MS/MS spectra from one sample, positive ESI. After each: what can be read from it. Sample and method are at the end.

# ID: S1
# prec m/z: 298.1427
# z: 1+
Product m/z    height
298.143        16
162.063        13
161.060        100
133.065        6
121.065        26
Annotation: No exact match. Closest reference: n-trans-caffeoyltyramine, O=C(C=Cc1ccc(O)c(O)c1)NCCc1ccc(O)cc1 ([M+H]+ 300.1230), shifted by -1.9793 (+CH2 -O). Formula C18H19NO3, [M+H]+. The scaffold is a hypothesis. RT 215 s.
Fragment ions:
- m/z 121.065 C8H9O+
- m/z 133.065 C9H9O+
- m/z 161.060 C10H9O2+
- m/z 298.143 C18H20NO3+ precursor

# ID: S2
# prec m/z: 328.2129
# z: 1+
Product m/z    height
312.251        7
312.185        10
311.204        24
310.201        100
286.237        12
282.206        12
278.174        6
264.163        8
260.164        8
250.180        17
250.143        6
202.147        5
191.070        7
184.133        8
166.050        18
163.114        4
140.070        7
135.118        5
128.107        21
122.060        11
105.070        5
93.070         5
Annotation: Composition C17H30NO5+; not identified further. Estimated probability 0.99. RT 199 s.
Fragment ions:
- m/z 93.070 C7H9+
- m/z 105.070 C8H9+
- m/z 122.060 C7H8NO+
- m/z 128.107 C7H14NO+
- m/z 140.070 C7H10NO2+
- m/z 166.050 C8H8NO3+
- m/z 184.133 C10H18NO2+
- m/z 250.143 C14H20NO3+
- m/z 250.180 C15H24NO2+
- m/z 260.164 C16H22NO2+
- m/z 278.174 C16H24NO3+
- m/z 282.206 C16H28NO3+
- m/z 310.201 C17H28NO4+

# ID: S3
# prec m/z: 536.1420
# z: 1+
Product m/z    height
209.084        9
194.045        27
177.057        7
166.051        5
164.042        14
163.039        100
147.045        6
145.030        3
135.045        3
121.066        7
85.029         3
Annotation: Composition C24H26NO13+; not identified further. Estimated probability 0.99. RT 184 s.
Fragment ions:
- m/z 163.039 C9H7O3+
- m/z 194.045 C9H8NO4+

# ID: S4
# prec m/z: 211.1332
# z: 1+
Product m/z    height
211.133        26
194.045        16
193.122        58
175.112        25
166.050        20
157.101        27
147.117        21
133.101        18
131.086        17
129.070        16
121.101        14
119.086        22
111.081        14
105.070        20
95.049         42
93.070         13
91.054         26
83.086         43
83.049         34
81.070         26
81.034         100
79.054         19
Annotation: Composition C12H19O3+; not identified further. Estimated probability 1.00. RT 185 s.
Fragment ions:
- m/z 79.054 C6H7+
- m/z 81.034 C5H5O+
- m/z 81.070 C6H9+
- m/z 83.049 C5H7O+
- m/z 83.086 C6H11+
- m/z 91.054 C7H7+
- m/z 93.070 C7H9+
- m/z 95.049 C6H7O+
- m/z 105.070 C8H9+
- m/z 111.081 C7H11O+
- m/z 119.086 C9H11+
- m/z 129.070 C10H9+
- m/z 131.086 C10H11+
- m/z 133.101 C10H13+
- m/z 147.117 C11H15+
- m/z 157.101 C12H13+
- m/z 175.112 C12H15O+
- m/z 193.122 C12H17O2+
- m/z 211.133 C12H19O3+ precursor
Structure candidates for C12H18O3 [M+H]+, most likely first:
- 2-furan-octanoic acid, O=C(O)CCCCCCCc1ccco1: 0.41
- other: 0.59

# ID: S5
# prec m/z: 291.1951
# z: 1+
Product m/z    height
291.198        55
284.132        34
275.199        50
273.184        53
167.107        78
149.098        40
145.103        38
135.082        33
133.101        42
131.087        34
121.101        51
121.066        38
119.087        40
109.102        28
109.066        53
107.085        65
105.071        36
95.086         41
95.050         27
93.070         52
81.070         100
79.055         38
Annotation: Composition C18H27O3+; not identified further. Estimated probability 1.00. RT 223 s.
Fragment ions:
- m/z 79.055 C6H7+
- m/z 81.070 C6H9+
- m/z 93.070 C7H9+
- m/z 95.050 C6H7O+
- m/z 95.086 C7H11+
- m/z 105.071 C8H9+
- m/z 107.085 C8H11+
- m/z 133.101 C10H13+
- m/z 167.107 C10H15O2+
- m/z 273.184 C18H25O2+
- m/z 291.198 C18H27O3+ precursor

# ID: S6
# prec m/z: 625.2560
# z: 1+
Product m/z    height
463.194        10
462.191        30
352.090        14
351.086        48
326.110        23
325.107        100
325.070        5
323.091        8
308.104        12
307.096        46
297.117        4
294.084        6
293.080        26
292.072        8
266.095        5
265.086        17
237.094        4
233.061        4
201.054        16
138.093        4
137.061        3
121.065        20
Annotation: Level 3: C36H36N2O8 | [M+H]+ | Grossamide or its isomer or isomer | COc1cc(C2Oc3c(OC)cc(C=CC(=O)NCCc4ccc(O)cc4)cc3C2C(=O)NCCc2ccc(O)cc2)ccc1O. RT 227 s.
Fragment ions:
- m/z 121.065 C8H9O+
- m/z 265.086 C17H13O3+
- m/z 307.096 C19H15O4+
- m/z 325.107 C19H17O5+
- m/z 351.086 C20H15O6+
- m/z 462.191 C27H28NO6+

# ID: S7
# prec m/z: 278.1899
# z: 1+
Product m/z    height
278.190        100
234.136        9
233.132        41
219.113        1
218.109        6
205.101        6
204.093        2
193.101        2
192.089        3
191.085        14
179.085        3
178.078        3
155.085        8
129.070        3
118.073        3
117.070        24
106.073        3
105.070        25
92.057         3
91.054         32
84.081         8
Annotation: Amitriptyline, C20H23N, [M+H]+, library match (level 2). SMILES CN(C)CCC=C1c2ccccc2CCc2ccccc21. RT 227 s.
Fragment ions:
- m/z 84.081 C5H10N+
- m/z 91.054 C7H7+ benzyl/tropylium
- m/z 105.070 C8H9+
- m/z 117.070 C9H9+
- m/z 129.070 C10H9+
- m/z 155.085 C12H11+
- m/z 179.085 C14H11+
- m/z 191.085 C15H11+
- m/z 193.101 C15H13+
- m/z 205.101 C16H13+
- m/z 218.109 C17H14+•
- m/z 233.132 C18H17+
- m/z 278.190 C20H24N+ precursor

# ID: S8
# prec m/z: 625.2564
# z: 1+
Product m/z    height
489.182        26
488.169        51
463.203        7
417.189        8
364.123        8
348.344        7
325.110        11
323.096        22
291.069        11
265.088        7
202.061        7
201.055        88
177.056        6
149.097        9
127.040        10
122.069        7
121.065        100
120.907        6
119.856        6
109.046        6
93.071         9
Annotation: Ion C36H37N2O8+, likely [M+H]+ of C36H36N2O8; structure open. Estimated probability 0.95. RT 212 s.
Fragment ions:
- m/z 93.071 C7H9+
- m/z 121.065 C8H9O+
- m/z 149.097 C10H13O+
- m/z 201.055 C12H9O3+
- m/z 323.096 C22H13NO2+•
- m/z 325.110 C22H15NO2+•
- m/z 417.189 C23H29O7+
- m/z 463.203 C30H27N2O3+
- m/z 488.169 C28H26NO7+
- m/z 489.182 C31H25N2O4+
Structure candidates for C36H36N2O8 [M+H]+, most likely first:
- Cannabisin D, COc1cc(C2c3cc(O)c(OC)cc3C=C(C(=O)NCCc3ccc(O)cc3)C2C(=O)NCCc2ccc(O)cc2)ccc1O: 0.10
- Grossamide or its isomer, COc1cc(C2Oc3c(OC)cc(C=CC(=O)NCCc4ccc(O)cc4)cc3C2C(=O)NCCc2ccc(O)cc2)ccc1O: 0.09
- Heliotropamide, COc1cc(C=C2C(=O)N(CCc3ccc(O)cc3)C(c3ccc(O)c(OC)c3)C2C(=O)NCCc2ccc(O)cc2)ccc1O: 0.05
- COc1cc(C=C(C(=O)NCCc2ccc(O)cc2)C(=Cc2ccc(O)c(OC)c2)C(=O)NCCc2ccc(O)cc2)ccc1O: 0.05
- COc1cc(C2c3cc(O)c(OC)cc3C(=CC(=O)NCCc3ccc(O)cc3)C2C(=O)NCCc2ccc(O)cc2)ccc1O: 0.05
- other: 0.66

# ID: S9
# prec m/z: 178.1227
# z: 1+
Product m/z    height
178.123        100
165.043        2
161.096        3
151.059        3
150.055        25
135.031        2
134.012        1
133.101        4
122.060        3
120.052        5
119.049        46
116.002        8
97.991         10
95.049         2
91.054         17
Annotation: Composition C11H16NO+; not identified further. Estimated probability 0.96. RT 241 s.
Fragment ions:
- m/z 91.054 C7H7+
- m/z 95.049 C6H7O+
- m/z 119.049 C8H7O+
- m/z 122.060 C7H8NO+
- m/z 133.101 C10H13+
- m/z 161.096 C11H13O+
- m/z 178.123 C11H16NO+ precursor

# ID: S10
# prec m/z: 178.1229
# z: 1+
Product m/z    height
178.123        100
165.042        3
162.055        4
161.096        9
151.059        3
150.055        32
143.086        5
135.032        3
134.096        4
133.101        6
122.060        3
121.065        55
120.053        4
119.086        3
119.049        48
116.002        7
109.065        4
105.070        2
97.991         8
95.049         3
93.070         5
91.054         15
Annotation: Composition C11H16NO+; not identified further. Estimated probability 0.96. RT 180 s.
Fragment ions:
- m/z 91.054 C7H7+
- m/z 93.070 C7H9+
- m/z 95.049 C6H7O+
- m/z 109.065 C7H9O+
- m/z 119.049 C8H7O+
- m/z 119.086 C9H11+
- m/z 121.065 C8H9O+
- m/z 122.060 C7H8NO+
- m/z 133.101 C10H13+
- m/z 134.096 C9H12N+
- m/z 143.086 C11H11+
- m/z 161.096 C11H13O+
- m/z 178.123 C11H16NO+ precursor

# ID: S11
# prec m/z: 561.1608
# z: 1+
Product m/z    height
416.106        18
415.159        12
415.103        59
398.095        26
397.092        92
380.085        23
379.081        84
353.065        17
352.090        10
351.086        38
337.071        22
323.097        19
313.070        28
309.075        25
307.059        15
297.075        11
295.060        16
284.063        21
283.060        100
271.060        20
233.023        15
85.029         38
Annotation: [M+H]+ of C27H28O13: cassiaoccidentalin A, CC1OC(c2c(O)cc3oc(-c4ccc(O)cc4)cc(=O)c3c2O)C(OC2OC(C)C(O)C(O)C2O)C(=O)C1O, or an isomer much like it. Likely class: Flavonoids. Estimated probability 0.92. RT 183 s.
Fragment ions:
- m/z 85.029 C4H5O2+
- m/z 271.060 C15H11O5+
- m/z 283.060 C16H11O5+
- m/z 295.060 C17H11O5+
- m/z 297.075 C17H13O5+
- m/z 307.059 C18H11O5+
- m/z 309.075 C18H13O5+
- m/z 313.070 C17H13O6+
- m/z 323.097 C12H19O10+
- m/z 337.071 C19H13O6+
- m/z 351.086 C20H15O6+
- m/z 353.065 C19H13O7+
- m/z 379.081 C21H15O7+
- m/z 397.092 C21H17O8+
- m/z 415.103 C21H19O9+
Structure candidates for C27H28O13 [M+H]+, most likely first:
- cassiaoccidentalin A, CC1OC(c2c(O)cc3oc(-c4ccc(O)cc4)cc(=O)c3c2O)C(OC2OC(C)C(O)C(O)C2O)C(=O)C1O: 0.17
- CC1OC(c2c(O)cc(O)c3c(=O)cc(-c4ccc(O)cc4)oc23)C(OC2OC(C)C(O)C(O)C2O)C(=O)C1O: 0.04
- other: 0.79

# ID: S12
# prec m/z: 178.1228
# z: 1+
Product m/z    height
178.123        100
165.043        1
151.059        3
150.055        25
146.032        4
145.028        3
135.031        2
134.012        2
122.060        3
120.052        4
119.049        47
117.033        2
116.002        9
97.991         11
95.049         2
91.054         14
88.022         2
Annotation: Composition C11H16NO+; not identified further. Estimated probability 0.96. RT 234 s.
Fragment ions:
- m/z 91.054 C7H7+
- m/z 119.049 C8H7O+
- m/z 122.060 C7H8NO+
- m/z 178.123 C11H16NO+ precursor

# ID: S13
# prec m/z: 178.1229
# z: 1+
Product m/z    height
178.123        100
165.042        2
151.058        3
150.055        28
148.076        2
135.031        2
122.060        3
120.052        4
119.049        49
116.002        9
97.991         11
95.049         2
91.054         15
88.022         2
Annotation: Composition C11H16NO+; not identified further. Estimated probability 0.96. RT 224 s.
Fragment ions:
- m/z 91.054 C7H7+
- m/z 119.049 C8H7O+
- m/z 122.060 C7H8NO+
- m/z 148.076 C9H10NO+
- m/z 178.123 C11H16NO+ precursor

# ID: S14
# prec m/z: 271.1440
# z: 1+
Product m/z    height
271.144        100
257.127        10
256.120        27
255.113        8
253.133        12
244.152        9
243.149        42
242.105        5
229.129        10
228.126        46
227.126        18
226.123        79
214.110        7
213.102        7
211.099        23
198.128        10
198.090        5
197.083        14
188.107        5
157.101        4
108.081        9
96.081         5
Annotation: Ion C16H19N2O2+, likely [M+H]+ of C16H18N2O2; structure open. Estimated probability 0.93. RT 241 s.
Fragment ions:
- m/z 96.081 C6H10N+
- m/z 108.081 C7H10N+
- m/z 157.101 C12H13+
- m/z 188.107 C12H14NO+
- m/z 197.083 C13H11NO+•
- m/z 198.128 C14H16N+
- m/z 211.099 C14H13NO+•
- m/z 226.123 C15H16NO+
- m/z 228.126 C14H16N2O+•
- m/z 243.149 C15H19N2O+
- m/z 253.133 C16H17N2O+
- m/z 255.113 C15H15N2O2+
- m/z 256.120 C15H16N2O2+•
- m/z 271.144 C16H19N2O2+ precursor

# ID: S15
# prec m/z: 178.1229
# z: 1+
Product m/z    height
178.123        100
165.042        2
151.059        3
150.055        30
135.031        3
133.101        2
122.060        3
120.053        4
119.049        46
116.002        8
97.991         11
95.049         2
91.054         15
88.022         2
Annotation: Composition C11H16NO+; not identified further. Estimated probability 0.96. RT 205 s.
Fragment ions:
- m/z 91.054 C7H7+
- m/z 95.049 C6H7O+
- m/z 119.049 C8H7O+
- m/z 122.060 C7H8NO+
- m/z 178.123 C11H16NO+ precursor

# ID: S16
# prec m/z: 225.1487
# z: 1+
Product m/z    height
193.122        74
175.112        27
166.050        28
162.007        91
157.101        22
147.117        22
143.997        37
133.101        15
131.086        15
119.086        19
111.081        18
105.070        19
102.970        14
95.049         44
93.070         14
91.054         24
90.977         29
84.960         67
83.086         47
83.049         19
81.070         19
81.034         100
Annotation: Ion C13H21O3+, likely [M+H]+ of C13H20O3; structure open. Estimated probability 0.98. RT 233 s.
Fragment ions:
- m/z 81.034 C5H5O+
- m/z 81.070 C6H9+
- m/z 83.049 C5H7O+
- m/z 83.086 C6H11+
- m/z 91.054 C7H7+
- m/z 93.070 C7H9+
- m/z 95.049 C6H7O+
- m/z 105.070 C8H9+
- m/z 111.081 C7H11O+
- m/z 119.086 C9H11+
- m/z 131.086 C10H11+
- m/z 133.101 C10H13+
- m/z 147.117 C11H15+
- m/z 157.101 C12H13+
- m/z 175.112 C12H15O+
- m/z 193.122 C12H17O2+
Structure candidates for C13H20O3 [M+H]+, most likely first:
- methyl 8-(furan-2-yl)octanoate, COC(=O)CCCCCCCc1ccco1: 0.35
- other: 0.65

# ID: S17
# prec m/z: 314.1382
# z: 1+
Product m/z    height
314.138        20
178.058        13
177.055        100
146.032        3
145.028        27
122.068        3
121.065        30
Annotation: [M+H]+ of feruloyltyramine (C18H19NO4); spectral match. COc1cc(C=CC(=O)NCCc2ccc(O)cc2)ccc1O. (Phenols). RT 188 s.
Fragment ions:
- m/z 121.065 C8H9O+
- m/z 145.028 C9H5O2+
- m/z 177.055 C10H9O3+ feruloyl acylium
- m/z 314.138 C18H20NO4+ precursor

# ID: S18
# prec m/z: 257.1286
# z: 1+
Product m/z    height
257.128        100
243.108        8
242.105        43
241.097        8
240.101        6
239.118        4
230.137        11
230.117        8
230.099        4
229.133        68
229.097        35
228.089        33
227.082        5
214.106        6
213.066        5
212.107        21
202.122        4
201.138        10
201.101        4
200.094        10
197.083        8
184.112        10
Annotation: Composition C15H17N2O2+; not identified further. Estimated probability 1.00. RT 218 s.
Fragment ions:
- m/z 184.112 C13H14N+
- m/z 197.083 C13H11NO+•
- m/z 200.094 C12H12N2O+•
- m/z 201.138 C13H17N2+
- m/z 202.122 C13H16NO+
- m/z 212.107 C14H14NO+
- m/z 213.066 C12H9N2O2+
- m/z 227.082 C13H11N2O2+
- m/z 228.089 C13H12N2O2+•
- m/z 229.097 C13H13N2O2+
- m/z 229.133 C14H17N2O+
- m/z 230.117 C14H16NO2+
- m/z 239.118 C15H15N2O+
- m/z 240.101 C15H14NO2+
- m/z 241.097 C14H13N2O2+
- m/z 242.105 C14H14N2O2+•
- m/z 257.128 C15H17N2O2+ precursor

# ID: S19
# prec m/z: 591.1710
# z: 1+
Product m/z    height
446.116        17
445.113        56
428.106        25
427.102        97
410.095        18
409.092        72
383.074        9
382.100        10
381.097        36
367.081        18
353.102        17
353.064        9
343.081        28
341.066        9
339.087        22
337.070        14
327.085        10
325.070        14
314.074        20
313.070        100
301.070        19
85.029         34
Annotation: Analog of Cassiaoccidentalin A (CC1OC(c2c(O)cc3oc(-c4ccc(O)cc4)cc(=O)c3c2O)C(OC2OC(C)C(O)C(O)C2O)C(=O)C1O); mass difference +30.0106, +CH2O. So [M+H]+ of C28H30O14. The link is tentative. RT 189 s.
Fragment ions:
- m/z 85.029 C4H5O2+
- m/z 301.070 C16H13O6+
- m/z 313.070 C17H13O6+
- m/z 325.070 C18H13O6+
- m/z 327.085 C18H15O6+
- m/z 337.070 C19H13O6+
- m/z 339.087 C19H15O6+
- m/z 341.066 C18H13O7+
- m/z 343.081 C18H15O7+
- m/z 353.064 C19H13O7+
- m/z 353.102 C20H17O6+
- m/z 367.081 C20H15O7+
- m/z 381.097 C21H17O7+
- m/z 383.074 C20H15O8+
- m/z 409.092 C22H17O8+
- m/z 427.102 C22H19O9+
- m/z 445.113 C22H21O10+

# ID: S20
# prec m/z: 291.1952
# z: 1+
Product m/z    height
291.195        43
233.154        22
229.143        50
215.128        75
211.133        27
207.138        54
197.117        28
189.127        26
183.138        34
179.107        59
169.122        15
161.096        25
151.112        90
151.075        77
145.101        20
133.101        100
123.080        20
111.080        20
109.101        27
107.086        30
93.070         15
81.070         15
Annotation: Composition C18H27O3+; not identified further. Estimated probability 0.99. RT 242 s.
Fragment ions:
- m/z 81.070 C6H9+
- m/z 93.070 C7H9+
- m/z 107.086 C8H11+
- m/z 109.101 C8H13+
- m/z 111.080 C7H11O+
- m/z 123.080 C8H11O+
- m/z 133.101 C10H13+
- m/z 145.101 C11H13+
- m/z 151.075 C9H11O2+
- m/z 151.112 C10H15O+
- m/z 161.096 C11H13O+
- m/z 169.122 C10H17O2+
- m/z 179.107 C11H15O2+
- m/z 183.138 C11H19O2+
- m/z 189.127 C13H17O+
- m/z 197.117 C11H17O3+
- m/z 207.138 C13H19O2+
- m/z 211.133 C12H19O3+
- m/z 233.154 C15H21O2+
- m/z 291.195 C18H27O3+ precursor

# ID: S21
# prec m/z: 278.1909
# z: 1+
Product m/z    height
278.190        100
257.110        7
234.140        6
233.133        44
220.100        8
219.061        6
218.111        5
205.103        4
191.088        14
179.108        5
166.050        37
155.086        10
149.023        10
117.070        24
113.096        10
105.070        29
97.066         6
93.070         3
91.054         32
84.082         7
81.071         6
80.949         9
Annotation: Composition C20H24N+; not identified further. Likely class: Dibenzocycloheptenes. Estimated probability 1.00. RT 238 s.
Fragment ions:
- m/z 81.071 C6H9+
- m/z 91.054 C7H7+
- m/z 93.070 C7H9+
- m/z 105.070 C8H9+
- m/z 117.070 C9H9+
- m/z 155.086 C12H11+
- m/z 233.133 C18H17+
- m/z 234.140 C18H18+•
- m/z 278.190 C20H24N+ precursor

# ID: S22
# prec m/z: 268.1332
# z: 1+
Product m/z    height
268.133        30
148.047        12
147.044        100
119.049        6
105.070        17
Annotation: Composition C17H18NO2+; not identified further. Estimated probability 1.00. RT 220 s.
Fragment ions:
- m/z 105.070 C8H9+
- m/z 119.049 C8H7O+
- m/z 147.044 C9H7O2+
- m/z 268.133 C17H18NO2+ precursor

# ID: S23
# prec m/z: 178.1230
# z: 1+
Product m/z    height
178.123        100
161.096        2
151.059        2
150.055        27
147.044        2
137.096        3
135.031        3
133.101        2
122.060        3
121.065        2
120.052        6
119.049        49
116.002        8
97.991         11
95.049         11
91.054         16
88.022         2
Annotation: Composition C11H16NO+; not identified further. Estimated probability 0.96. RT 199 s.
Fragment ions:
- m/z 91.054 C7H7+
- m/z 95.049 C6H7O+
- m/z 119.049 C8H7O+
- m/z 122.060 C7H8NO+
- m/z 137.096 C9H13O+
- m/z 178.123 C11H16NO+ precursor

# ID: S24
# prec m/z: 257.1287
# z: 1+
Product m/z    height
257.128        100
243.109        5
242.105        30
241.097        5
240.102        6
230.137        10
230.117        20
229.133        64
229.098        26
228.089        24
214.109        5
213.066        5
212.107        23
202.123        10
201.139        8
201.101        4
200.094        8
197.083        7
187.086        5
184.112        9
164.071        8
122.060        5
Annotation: Composition C15H17N2O2+; not identified further. Estimated probability 1.00. RT 194 s.
Fragment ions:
- m/z 122.060 C7H8NO+
- m/z 164.071 C9H10NO2+
- m/z 184.112 C13H14N+
- m/z 187.086 C11H11N2O+
- m/z 197.083 C13H11NO+•
- m/z 200.094 C12H12N2O+•
- m/z 201.101 C12H13N2O+
- m/z 201.139 C13H17N2+
- m/z 202.123 C13H16NO+
- m/z 212.107 C14H14NO+
- m/z 213.066 C12H9N2O2+
- m/z 228.089 C13H12N2O2+•
- m/z 229.098 C13H13N2O2+
- m/z 229.133 C14H17N2O+
- m/z 230.117 C14H16NO2+
- m/z 240.102 C15H14NO2+
- m/z 241.097 C14H13N2O2+
- m/z 242.105 C14H14N2O2+•
- m/z 257.128 C15H17N2O2+ precursor

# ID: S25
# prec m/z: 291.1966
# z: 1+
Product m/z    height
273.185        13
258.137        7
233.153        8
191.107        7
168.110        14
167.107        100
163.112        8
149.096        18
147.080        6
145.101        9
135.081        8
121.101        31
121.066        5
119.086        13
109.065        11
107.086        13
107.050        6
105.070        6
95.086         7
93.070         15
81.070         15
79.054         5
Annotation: Composition C18H27O3+; not identified further. Estimated probability 1.00. RT 209 s.
Fragment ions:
- m/z 79.054 C6H7+
- m/z 81.070 C6H9+
- m/z 93.070 C7H9+
- m/z 95.086 C7H11+
- m/z 105.070 C8H9+
- m/z 107.086 C8H11+
- m/z 109.065 C7H9O+
- m/z 119.086 C9H11+
- m/z 135.081 C9H11O+
- m/z 145.101 C11H13+
- m/z 147.080 C10H11O+
- m/z 149.096 C10H13O+
- m/z 163.112 C11H15O+
- m/z 167.107 C10H15O2+
- m/z 191.107 C12H15O2+
- m/z 233.153 C15H21O2+
- m/z 273.185 C18H25O2+

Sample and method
Sample origin: Zea mays
Acquired on: Q-Exactive
Preparation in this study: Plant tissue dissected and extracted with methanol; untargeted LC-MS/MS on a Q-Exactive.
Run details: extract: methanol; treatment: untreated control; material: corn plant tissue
Title: Corn-Bacillus Interaction V
